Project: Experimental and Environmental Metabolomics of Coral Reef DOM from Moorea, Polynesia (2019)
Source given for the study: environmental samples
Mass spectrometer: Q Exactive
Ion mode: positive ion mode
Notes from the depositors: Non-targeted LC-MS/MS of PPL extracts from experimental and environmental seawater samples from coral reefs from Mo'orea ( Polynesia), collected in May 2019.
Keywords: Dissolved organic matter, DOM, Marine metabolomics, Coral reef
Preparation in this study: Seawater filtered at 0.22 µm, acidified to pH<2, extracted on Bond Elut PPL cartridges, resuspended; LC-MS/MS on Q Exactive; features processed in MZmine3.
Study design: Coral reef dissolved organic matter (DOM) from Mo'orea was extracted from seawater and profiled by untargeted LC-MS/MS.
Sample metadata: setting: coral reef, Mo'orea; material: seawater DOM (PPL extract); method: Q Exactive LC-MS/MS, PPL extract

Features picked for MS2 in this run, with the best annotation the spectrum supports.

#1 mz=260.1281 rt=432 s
vs > 50 % at m/z 105.034 [C7H5O+].
s 15–50 % at m/z 260.127 [C15H18NO3+ (precursor)].
m 4–15 % at m/z 138.091 [C8H12NO+].
w ≤ 4 % at m/z 95.049.
C15H18NO3+; most likely C15H17NO3 as [M+H]+. No structure assigned. Estimated probability 0.72.

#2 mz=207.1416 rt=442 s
vs > 50 % at m/z 207.141 [C10H23O2S+ (precursor)] 77.006 [C2H5OS+].
s 15–50 % at m/z 149.096.
m 4–15 % at m/z 189.127 165.128 161.133 161.098 147.117 121.101 [C9H13+ (CH10O2S lost)] 119.086 109.065 107.086 [C8H11+].
w ≤ 4 % at m/z 189.091 171.117 151.075 147.080 133.101 123.080 121.065 105.070 99.044 93.070.
Composition C10H23O2S+; not identified further. This ion alone may not settle the call. Estimated probability 0.95.

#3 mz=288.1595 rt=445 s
vs > 50 % at m/z 228.138 [C15H18NO+ (C2H4O2 lost)] 114.091 [C6H12NO+] 96.081 [C6H10N+].
s 15–50 % at m/z 175.075 [C11H11O2+] 129.070 [C10H9+].
m 4–15 % at m/z 288.161 [C17H22NO3+ (precursor)] 270.148 [C17H20NO2+ (H2O lost)] 253.180 235.169 166.086 [C9H12NO2+] 145.101 [C11H13+] 140.107 [C8H14NO+] 133.065 [C9H9O+] 131.049 [C9H7O+] 115.054 [C9H7+] 112.112 [C7H14N+] 107.049 [C7H7O+] 79.054 [C6H7+].
w ≤ 4 % at m/z 157.065 148.120 147.117 117.070.
Composition C17H22NO3+; not identified further. Estimated probability 1.00.

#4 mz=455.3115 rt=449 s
vs > 50 % at m/z 250.180 [C15H24NO2+] 172.133 [C9H18NO2+] 154.123 [C9H16NO+].
s 15–50 % at m/z 342.228 [C18H32NO5+] 324.217 [C18H30NO4+] 268.191 [C15H26NO3+] 137.096 [C9H13O+].
m 4–15 % at m/z 306.206 [C18H28NO3+] 114.091 [C6H12NO+] 109.101 [C8H13+] 96.081 [C6H10N+].
w ≤ 4 % at m/z 170.118 140.107 126.091 119.086.
Composition C24H43N2O6+; not identified further. Estimated probability 0.91.

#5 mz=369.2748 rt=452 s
vs > 50 % at m/z 171.149 [C9H19N2O+] 154.123 [C9H16NO+].
s 15–50 % at m/z 192.160 [C9H22NO3+].
m 4–15 % at m/z 369.278 [C20H37N2O4+ (precursor)] 351.265 [C20H35N2O3+ (H2O lost)] 334.239 333.254 [C20H33N2O2+ (2 H2O lost)] 199.180 [C11H23N2O+] 198.149 [C11H20NO2+] 193.163 182.154 [C11H20NO+] 178.131 177.128 [C12H17O+] 174.149 [C9H20NO2+] 172.133 [C9H18NO2+] 153.139 [C9H17N2+] 137.096 [C9H13O+] 109.101 [C8H13+].
w ≤ 4 % at m/z 175.152 135.117 119.086 95.086.
Composition C20H37N2O4+; not identified further. Estimated probability 0.98.
